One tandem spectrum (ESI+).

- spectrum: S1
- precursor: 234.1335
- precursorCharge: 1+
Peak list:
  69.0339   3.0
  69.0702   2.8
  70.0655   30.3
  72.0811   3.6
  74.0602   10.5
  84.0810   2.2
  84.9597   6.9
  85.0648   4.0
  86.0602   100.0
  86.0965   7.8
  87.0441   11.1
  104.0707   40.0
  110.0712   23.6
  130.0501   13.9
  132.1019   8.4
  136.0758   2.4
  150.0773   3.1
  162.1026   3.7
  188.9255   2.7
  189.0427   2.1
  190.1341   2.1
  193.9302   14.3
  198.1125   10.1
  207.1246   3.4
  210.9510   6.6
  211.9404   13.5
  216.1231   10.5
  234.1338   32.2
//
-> Formula C10H19NO5, ion [M+H]+. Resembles Hopantenic acid (CC(C)(CO)C(O)C(=O)NCCCC(=O)O) but not peak for peak; possibly an isomer. Class: Carboxylic acids and derivatives. Retention 91 s.
Peak formulas, by exact mass: 69.0339 C4H5O+; 69.0702 C5H9+; 85.0648 C5H9O+; 86.0602 C4H8NO+; 87.0441 C4H7O2+; 104.0707 C4H10NO2+; 130.0501 C5H8NO3+; 198.1125 C10H16NO3+ (2 H2O lost); 216.1231 C10H18NO4+ (H2O lost); 234.1338 precursor

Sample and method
Source given for the study: food fermentation metagenome
Instrument: Q Exactive
Preparation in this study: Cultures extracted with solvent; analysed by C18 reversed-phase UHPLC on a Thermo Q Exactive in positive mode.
Method: C18 RP-UHPLC positive, Q Exactive
Project: cheese cultures - Jan 2018
Tags: cheese, bacteria, fungi, untargeted
